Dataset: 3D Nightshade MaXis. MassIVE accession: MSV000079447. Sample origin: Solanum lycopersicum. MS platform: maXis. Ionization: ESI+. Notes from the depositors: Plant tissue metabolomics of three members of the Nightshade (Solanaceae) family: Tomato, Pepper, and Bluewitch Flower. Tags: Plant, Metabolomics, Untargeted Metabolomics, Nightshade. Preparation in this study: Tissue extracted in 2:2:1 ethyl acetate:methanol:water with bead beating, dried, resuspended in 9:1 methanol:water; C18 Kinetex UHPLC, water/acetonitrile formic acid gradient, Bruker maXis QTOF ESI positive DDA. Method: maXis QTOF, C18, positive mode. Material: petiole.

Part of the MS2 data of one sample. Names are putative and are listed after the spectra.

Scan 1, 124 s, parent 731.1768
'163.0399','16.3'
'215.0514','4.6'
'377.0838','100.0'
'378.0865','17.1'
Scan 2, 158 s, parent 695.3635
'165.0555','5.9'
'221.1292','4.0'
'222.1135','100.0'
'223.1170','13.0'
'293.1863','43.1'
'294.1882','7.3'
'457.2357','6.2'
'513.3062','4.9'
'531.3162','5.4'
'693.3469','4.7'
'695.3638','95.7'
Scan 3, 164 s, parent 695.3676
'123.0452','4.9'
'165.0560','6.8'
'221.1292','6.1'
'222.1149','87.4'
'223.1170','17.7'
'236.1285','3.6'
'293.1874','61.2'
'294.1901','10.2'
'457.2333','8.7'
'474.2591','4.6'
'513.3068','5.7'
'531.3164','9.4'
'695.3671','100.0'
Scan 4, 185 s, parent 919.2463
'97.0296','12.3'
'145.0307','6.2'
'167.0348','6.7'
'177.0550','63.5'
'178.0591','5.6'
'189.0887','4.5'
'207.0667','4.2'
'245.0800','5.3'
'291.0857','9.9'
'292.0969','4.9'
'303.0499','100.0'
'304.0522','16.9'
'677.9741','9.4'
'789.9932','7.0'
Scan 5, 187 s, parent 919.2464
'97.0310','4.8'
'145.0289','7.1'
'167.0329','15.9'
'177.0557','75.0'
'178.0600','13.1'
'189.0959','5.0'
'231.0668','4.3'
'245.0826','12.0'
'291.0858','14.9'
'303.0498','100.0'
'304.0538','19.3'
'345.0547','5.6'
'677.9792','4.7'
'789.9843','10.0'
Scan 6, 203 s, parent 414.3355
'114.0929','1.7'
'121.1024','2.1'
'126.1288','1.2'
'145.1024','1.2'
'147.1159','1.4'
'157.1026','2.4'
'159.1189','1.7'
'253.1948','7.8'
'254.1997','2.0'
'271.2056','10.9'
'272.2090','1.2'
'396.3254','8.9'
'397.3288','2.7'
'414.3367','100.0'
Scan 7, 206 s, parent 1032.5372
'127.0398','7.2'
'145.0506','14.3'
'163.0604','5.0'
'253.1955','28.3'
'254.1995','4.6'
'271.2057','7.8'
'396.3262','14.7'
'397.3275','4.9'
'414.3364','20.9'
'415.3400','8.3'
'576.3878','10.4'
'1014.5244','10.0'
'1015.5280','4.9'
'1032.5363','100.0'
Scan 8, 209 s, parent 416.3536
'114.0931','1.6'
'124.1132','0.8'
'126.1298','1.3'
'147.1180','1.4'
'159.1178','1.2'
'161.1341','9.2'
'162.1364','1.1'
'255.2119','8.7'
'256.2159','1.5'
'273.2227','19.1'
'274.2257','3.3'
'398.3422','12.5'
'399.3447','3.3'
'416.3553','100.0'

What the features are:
1 (731.1768): Ion formula C32H36NaO18+; adduct and structure open. Likely class: Organooxygen compounds.
Annotated peaks: 163.0399 C9H7O3+
2 (695.3635): C37H51N4O9+; most likely C37H50N4O9 as [M+H]+. No structure assigned.
Annotated peaks: 165.0555 C9H9O3+ | 221.1292 C12H17N2O2+ | 222.1135 C12H16NO3+ | 293.1863 C16H25N2O3+ | 457.2357 C25H33N2O6+ | 695.3638 C37H51N4O9+ precursor
Ranked candidates for C37H50N4O9 [M+H]+: NCCCN(CCCCN(CCCNC(=O)CCc1ccc(O)c(O)c1)C(=O)CCc1ccc(O)c(O)c1)C(=O)CCc1ccc(O)c(O)c1, p=0.19 | O=C(CCc1ccc(O)c(O)c1)NCCCNCCCCN(CCCNC(=O)CCc1ccc(O)c(O)c1)C(=O)CCc1ccc(O)c(O)c1 (in silico), p=0.19 | something else, p=0.62
3 (695.3676): C37H51N4O9+; most likely C37H50N4O9 as [M+H]+. No structure assigned. (p = 0.99).
Annotated peaks: 123.0452 C7H7O2+ | 165.0560 C9H9O3+ | 221.1292 C12H17N2O2+ | 222.1149 C12H16NO3+ | 236.1285 C13H18NO3+ | 293.1874 C16H25N2O3+ | 695.3671 C37H51N4O9+ precursor
Ranked candidates for C37H50N4O9 [M+H]+: NCCCN(CCCCN(CCCNC(=O)CCc1ccc(O)c(O)c1)C(=O)CCc1ccc(O)c(O)c1)C(=O)CCc1ccc(O)c(O)c1, p=0.19 | O=C(CCc1ccc(O)c(O)c1)NCCCNCCCCN(CCCNC(=O)CCc1ccc(O)c(O)c1)C(=O)CCc1ccc(O)c(O)c1 (in silico), p=0.19 | something else, p=0.62
4 (919.2463): Ion formula C42H47O23+; adduct and structure open. Likely class: Flavonoids.
Annotated peaks: 97.0296 C5H5O2+ | 167.0348 C8H7O4+ | 177.0550 C10H9O3+ | 207.0667 C11H11O4+ | 303.0499 C15H11O7+
5 (919.2464): Ion formula C42H47O23+; adduct and structure open. Likely class: Flavonoids.
Annotated peaks: 145.0289 C9H5O2+ | 177.0557 C10H9O3+ | 231.0668 C13H11O4+ | 245.0826 C14H13O4+ | 303.0498 C15H11O7+
6 (414.3355): Level 2: Solasodine | C27H43NO2 | [M+H]+ | CC1CCC2(NC1)OC1CC3C4CC=C5CC(O)CCC5(C)C4CCC3(C)C1C2C Co-elutes with 7, which gives this ion as a fragment: possibly formed in the source.
Annotated peaks: 126.1288 C8H16N+ | 157.1026 C12H13+ | 159.1189 C12H15+ | 253.1948 C19H25+ loss of C8H19NO2 | 271.2056 C19H27O+ loss of C8H17NO | 414.3367 C27H44NO2+ precursor
7 (1032.5372): Ion formula C50H82NO21+; adduct and structure open.
Annotated peaks: 127.0398 C6H7O3+ | 145.0506 C6H9O4+ | 163.0604 C6H11O5+ | 253.1955 C19H25+ | 271.2057 C19H27O+ | 1032.5363 C50H82NO21+ precursor
8 (416.3536): Tomatidine, C27H45NO2, [M+H]+, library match (level 2). SMILES CC1CCC2(NC1)OC1CC3C4CCC5CC(O)CCC5(C)C4CCC3(C)C1C2C.
Annotated peaks: 114.0931 C6H12NO+ | 124.1132 C8H14N+ | 147.1180 C11H15+ | 159.1178 C12H15+ | 161.1341 C12H17+ | 255.2119 C19H27+ loss of C8H19NO2 | 273.2227 C19H29O+ loss of C8H17NO | 398.3422 C27H44NO+ loss of H2O | 416.3553 C27H46NO2+ precursor
